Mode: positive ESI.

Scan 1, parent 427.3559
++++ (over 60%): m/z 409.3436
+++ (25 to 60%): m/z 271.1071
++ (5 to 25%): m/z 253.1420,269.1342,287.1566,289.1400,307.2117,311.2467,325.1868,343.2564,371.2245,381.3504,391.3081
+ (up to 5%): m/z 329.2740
Ion formula C29H47O2+; adduct and structure open. Retention 802 s.
Assigned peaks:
- 381.3504: C28H45+
- 409.3436: C29H45O+

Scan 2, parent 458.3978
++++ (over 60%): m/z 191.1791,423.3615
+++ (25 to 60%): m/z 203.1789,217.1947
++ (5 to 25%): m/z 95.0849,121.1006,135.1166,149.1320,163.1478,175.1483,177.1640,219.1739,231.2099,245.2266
Ion C30H52NO2+, likely [M+NH4]+ of C30H48O2; structure open. Class: Prenol lipids. Retention 825 s.
Assigned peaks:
- 95.0849: C7H11+
- 121.1006: C9H13+
- 135.1166: C10H15+
- 149.1320: C11H17+
- 163.1478: C12H19+
- 175.1483: C13H19+
- 177.1640: C13H21+
- 191.1791: C14H23+
- 203.1789: C15H23+
- 217.1947: C16H25+
- 219.1739: C15H23O+
- 231.2099: C17H27+
- 245.2266: C18H29+
- 423.3615: C30H47O+

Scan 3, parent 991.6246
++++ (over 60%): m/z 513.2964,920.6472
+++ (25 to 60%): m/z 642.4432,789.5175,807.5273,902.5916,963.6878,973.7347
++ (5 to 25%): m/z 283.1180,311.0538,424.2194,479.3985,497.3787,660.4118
Unknown. Retention 831 s.

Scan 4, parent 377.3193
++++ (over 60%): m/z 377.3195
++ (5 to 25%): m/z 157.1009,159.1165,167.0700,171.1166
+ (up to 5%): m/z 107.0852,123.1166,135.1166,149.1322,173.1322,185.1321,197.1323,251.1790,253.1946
Ion formula C28H41+; adduct and structure open. Retention 835 s.
Structure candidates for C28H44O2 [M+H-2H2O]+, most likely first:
- CC1=C(C=CC2=CCCC3(C)C2CCC3C(C)C=CC(C)C(C)C)CC(O)CC1O, p=6%
- CC(C)C(C)C=CC(C)C1CCC2C3=C(CCC21C)C1(C)CCC(O)CC1(O)C=C3 (in silico), p=5%
- not listed, p=89%
Assigned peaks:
- 107.0852: C8H11+
- 123.1166: C9H15+
- 135.1166: C10H15+
- 149.1322: C11H17+
- 157.1009: C12H13+
- 159.1165: C12H15+
- 171.1166: C13H15+
- 173.1322: C13H17+
- 185.1321: C14H17+
- 197.1323: C15H17+
- 251.1790: C19H23+
- 253.1946: C19H25+
- 377.3195: C28H41+ (precursor)

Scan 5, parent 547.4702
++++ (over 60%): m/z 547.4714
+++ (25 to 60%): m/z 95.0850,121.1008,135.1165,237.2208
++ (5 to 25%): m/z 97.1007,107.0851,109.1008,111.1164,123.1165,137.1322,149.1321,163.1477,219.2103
Ion C35H63O4+, likely [M+H-H2O]+ of C35H64O5; structure open. Class: Glycerolipids. Retention 849 s.
Assigned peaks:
- 95.0850: C7H11+
- 97.1007: C7H13+
- 107.0851: C8H11+
- 109.1008: C8H13+
- 111.1164: C8H15+
- 121.1008: C9H13+
- 123.1165: C9H15+
- 135.1165: C10H15+
- 137.1322: C10H17+
- 149.1321: C11H17+
- 163.1477: C12H19+
- 219.2103: C16H27+
- 237.2208: C16H29O+
- 547.4714: C35H63O4+ (precursor)

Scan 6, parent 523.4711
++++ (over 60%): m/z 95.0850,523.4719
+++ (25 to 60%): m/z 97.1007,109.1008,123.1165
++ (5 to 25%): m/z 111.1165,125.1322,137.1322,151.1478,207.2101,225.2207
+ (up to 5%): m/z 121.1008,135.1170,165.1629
Ion formula C33H63O4+; adduct and structure open. Class: Glycerolipids. Retention 863 s.
Assigned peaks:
- 95.0850: C7H11+
- 97.1007: C7H13+
- 109.1008: C8H13+
- 111.1165: C8H15+
- 123.1165: C9H15+
- 125.1322: C9H17+
- 137.1322: C10H17+
- 151.1478: C11H19+
- 207.2101: C15H27+
- 225.2207: C15H29O+
- 523.4719: C33H63O4+ (precursor)

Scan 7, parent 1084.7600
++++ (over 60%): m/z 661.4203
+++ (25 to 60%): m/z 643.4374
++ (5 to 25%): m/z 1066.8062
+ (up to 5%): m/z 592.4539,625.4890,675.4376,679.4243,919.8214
No annotation. Retention 929 s.

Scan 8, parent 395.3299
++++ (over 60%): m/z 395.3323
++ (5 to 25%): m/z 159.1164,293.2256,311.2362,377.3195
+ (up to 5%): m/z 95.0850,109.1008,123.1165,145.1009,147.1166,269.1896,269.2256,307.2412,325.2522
Ion formula C28H43O+; adduct and structure open. Class: Steroids and steroid derivatives. Retention 977 s.
Assigned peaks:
- 95.0850: C7H11+
- 109.1008: C8H13+
- 123.1165: C9H15+
- 145.1009: C11H13+
- 147.1166: C11H15+
- 159.1164: C12H15+
- 269.1896: C19H25O+
- 269.2256: C20H29+
- 293.2256: C22H29+
- 307.2412: C23H31+
- 311.2362: C22H31O+
- 325.2522: C23H33O+
- 377.3195: C28H41+
- 395.3323: C28H43O+ (precursor)

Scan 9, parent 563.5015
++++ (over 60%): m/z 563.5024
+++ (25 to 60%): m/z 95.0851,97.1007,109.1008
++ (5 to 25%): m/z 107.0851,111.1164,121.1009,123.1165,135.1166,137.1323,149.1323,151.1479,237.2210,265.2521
Ion formula C36H67O4+; adduct and structure open. Class: Glycerolipids. Retention 980 s.
Assigned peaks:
- 95.0851: C7H11+
- 97.1007: C7H13+
- 107.0851: C8H11+
- 109.1008: C8H13+
- 111.1164: C8H15+
- 121.1009: C9H13+
- 123.1165: C9H15+
- 135.1166: C10H15+
- 137.1323: C10H17+
- 149.1323: C11H17+
- 151.1479: C11H19+
- 237.2210: C16H29O+
- 265.2521: C18H33O+
- 563.5024: C36H67O4+ (precursor)

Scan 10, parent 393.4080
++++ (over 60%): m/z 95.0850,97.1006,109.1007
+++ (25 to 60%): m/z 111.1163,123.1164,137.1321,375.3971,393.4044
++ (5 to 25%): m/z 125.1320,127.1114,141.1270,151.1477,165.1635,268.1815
Ion C27H53O+, likely [M+H]+ of C27H52O; structure open. Retention 984 s.
Structure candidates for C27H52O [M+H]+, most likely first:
- heptacos-18-en-2-one, CCCCCCCCC=CCCCCCCCCCCCCCCCC(C)=O, p=9%
- CCCCCCCCC=CCCCCCCCCCCCC(=O)CCCCC (in silico), p=4%
- heptacos-18-en-10-one, CCCCCCCCC=CCCCCCCCC(=O)CCCCCCCCC, p=3%
- CCCCCCCCC=CCCCCCCCCCCCCCC(=O)CCC (in silico), p=3%
- not listed, p=81%
Assigned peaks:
- 95.0850: C7H11+
- 97.1006: C7H13+
- 109.1007: C8H13+
- 111.1163: C8H15+
- 123.1164: C9H15+
- 125.1320: C9H17+
- 127.1114: C8H15O+
- 137.1321: C10H17+
- 141.1270: C9H17O+
- 151.1477: C11H19+
- 165.1635: C12H21+
- 375.3971: C27H51+
- 393.4044: C27H53O+ (precursor)

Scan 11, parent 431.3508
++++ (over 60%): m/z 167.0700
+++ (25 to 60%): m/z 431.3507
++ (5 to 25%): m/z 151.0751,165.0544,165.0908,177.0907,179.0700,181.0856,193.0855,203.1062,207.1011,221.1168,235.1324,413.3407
Ion formula C28H47O3+; adduct and structure open. Retention 984 s.
Assigned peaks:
- 151.0751: C9H11O2+
- 165.0544: C9H9O3+
- 165.0908: C10H13O2+
- 167.0700: C9H11O3+
- 177.0907: C11H13O2+
- 179.0700: C10H11O3+
- 181.0856: C10H13O3+
- 193.0855: C11H13O3+
- 203.1062: C13H15O2+
- 207.1011: C12H15O3+
- 221.1168: C13H17O3+
- 235.1324: C14H19O3+
- 413.3407: C28H45O2+
- 431.3507: C28H47O3+ (precursor)

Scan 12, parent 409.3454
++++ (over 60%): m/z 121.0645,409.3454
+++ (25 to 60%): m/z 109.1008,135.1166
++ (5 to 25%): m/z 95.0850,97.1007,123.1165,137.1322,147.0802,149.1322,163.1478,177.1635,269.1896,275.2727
Ion formula C29H45O+; adduct and structure open. Class: Steroids and steroid derivatives. Retention 987 s.
Assigned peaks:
- 95.0850: C7H11+
- 97.1007: C7H13+
- 109.1008: C8H13+
- 121.0645: C8H9O+
- 123.1165: C9H15+
- 135.1166: C10H15+
- 137.1322: C10H17+
- 147.0802: C10H11O+
- 149.1322: C11H17+
- 163.1478: C12H19+
- 177.1635: C13H21+
- 269.1896: C19H25O+
- 275.2727: C20H35+
- 409.3454: C29H45O+ (precursor)

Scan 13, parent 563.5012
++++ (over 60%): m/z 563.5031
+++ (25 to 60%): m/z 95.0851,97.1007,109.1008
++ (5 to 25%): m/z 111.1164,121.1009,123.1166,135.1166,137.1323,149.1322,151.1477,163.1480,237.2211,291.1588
Ion formula C36H67O4+; adduct and structure open. Class: Glycerolipids. Retention 1010 s.
Assigned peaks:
- 95.0851: C7H11+
- 97.1007: C7H13+
- 109.1008: C8H13+
- 111.1164: C8H15+
- 121.1009: C9H13+
- 123.1166: C9H15+
- 135.1166: C10H15+
- 137.1323: C10H17+
- 149.1322: C11H17+
- 151.1477: C11H19+
- 163.1480: C12H19+
- 237.2211: C16H29O+
- 563.5031: C36H67O4+ (precursor)

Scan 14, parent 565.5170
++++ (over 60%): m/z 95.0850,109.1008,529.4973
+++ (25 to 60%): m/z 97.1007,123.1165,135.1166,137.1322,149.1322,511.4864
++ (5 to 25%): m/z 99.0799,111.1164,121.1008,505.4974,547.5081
Ion formula C36H69O4+; adduct and structure open. Class: Fatty Acyls. Retention 1011 s.
Assigned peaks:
- 95.0850: C7H11+
- 97.1007: C7H13+
- 99.0799: C6H11O+
- 109.1008: C8H13+
- 111.1164: C8H15+
- 121.1008: C9H13+
- 123.1165: C9H15+
- 135.1166: C10H15+
- 137.1322: C10H17+
- 149.1322: C11H17+
- 505.4974: C34H65O2+
- 511.4864: C36H63O+
- 529.4973: C36H65O2+
- 547.5081: C36H67O3+

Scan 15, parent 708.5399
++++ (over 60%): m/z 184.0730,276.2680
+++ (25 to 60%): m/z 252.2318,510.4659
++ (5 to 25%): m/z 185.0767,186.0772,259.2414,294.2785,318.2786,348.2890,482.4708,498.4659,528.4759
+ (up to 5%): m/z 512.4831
No confident match or formula. Retention 1070 s.

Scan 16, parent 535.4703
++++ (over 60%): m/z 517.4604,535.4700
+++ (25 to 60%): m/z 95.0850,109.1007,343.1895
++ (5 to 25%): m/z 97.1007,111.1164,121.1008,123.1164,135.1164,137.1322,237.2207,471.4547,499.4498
Ion formula C34H63O4+; adduct and structure open. Class: Fatty Acyls. Retention 1083 s.
Assigned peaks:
- 95.0850: C7H11+
- 97.1007: C7H13+
- 109.1007: C8H13+
- 111.1164: C8H15+
- 121.1008: C9H13+
- 123.1164: C9H15+
- 135.1164: C10H15+
- 137.1322: C10H17+
- 237.2207: C16H29O+
- 471.4547: C33H59O+
- 499.4498: C34H59O2+
- 517.4604: C34H61O3+
- 535.4700: C34H63O4+ (precursor)

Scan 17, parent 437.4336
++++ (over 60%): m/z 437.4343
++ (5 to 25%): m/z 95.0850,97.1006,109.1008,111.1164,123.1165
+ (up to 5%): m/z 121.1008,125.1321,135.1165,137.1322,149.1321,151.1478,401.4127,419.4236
Ion formula C29H57O2+; adduct and structure open. Retention 1108 s.
Assigned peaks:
- 95.0850: C7H11+
- 97.1006: C7H13+
- 109.1008: C8H13+
- 111.1164: C8H15+
- 121.1008: C9H13+
- 123.1165: C9H15+
- 125.1321: C9H17+
- 135.1165: C10H15+
- 137.1322: C10H17+
- 149.1321: C11H17+
- 151.1478: C11H19+
- 401.4127: C29H53+
- 419.4236: C29H55O+
- 437.4343: C29H57O2+ (precursor)

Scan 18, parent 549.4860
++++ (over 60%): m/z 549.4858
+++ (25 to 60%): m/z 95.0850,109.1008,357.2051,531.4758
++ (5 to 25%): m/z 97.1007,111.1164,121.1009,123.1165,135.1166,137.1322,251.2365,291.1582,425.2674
Ion formula C35H65O4+; adduct and structure open. Class: Fatty Acyls. Retention 1127 s.
Assigned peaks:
- 95.0850: C7H11+
- 97.1007: C7H13+
- 109.1008: C8H13+
- 111.1164: C8H15+
- 121.1009: C9H13+
- 123.1165: C9H15+
- 135.1166: C10H15+
- 137.1322: C10H17+
- 251.2365: C17H31O+
- 531.4758: C35H63O3+
- 549.4858: C35H65O4+ (precursor)

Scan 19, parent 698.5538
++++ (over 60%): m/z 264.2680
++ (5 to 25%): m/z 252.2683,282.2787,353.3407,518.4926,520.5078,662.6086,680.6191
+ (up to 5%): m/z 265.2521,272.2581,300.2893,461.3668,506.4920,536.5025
Lipid: HexCer 18:1;O2/16:1 (C40H75NO8, [M+H]+). Retention 1137 s.
Assigned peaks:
- 252.2683: C17H34N+
- 264.2680: C18H34N+
- 282.2787: C18H36NO+
- 353.3407: C23H45O2+
- 506.4920: C33H64NO2+
- 518.4926: C34H64NO2+
- 520.5078: C34H66NO2+

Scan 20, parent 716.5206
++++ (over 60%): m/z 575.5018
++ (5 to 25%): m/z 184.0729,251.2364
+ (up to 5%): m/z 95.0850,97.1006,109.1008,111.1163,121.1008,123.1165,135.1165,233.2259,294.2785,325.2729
Ion formula C39H75NO8P+; adduct and structure open. Class: Glycerophospholipids. Retention 1141 s.
Assigned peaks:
- 95.0850: C7H11+
- 184.0729: C5H15NO4P+
- 251.2364: C17H31O+
- 325.2729: C20H37O3+
- 575.5018: C37H67O4+

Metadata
Source given for the study: soil microbial community
Instrument: LTQ Orbitrap Velos Pro
Sample metadata: method: LC-MS/MS positive mode, reversed-phase lipidomics; material: arid grassland soil; treatment: rewetting with water to 19% gravimetric water; time: 180 min after wet-up
Title: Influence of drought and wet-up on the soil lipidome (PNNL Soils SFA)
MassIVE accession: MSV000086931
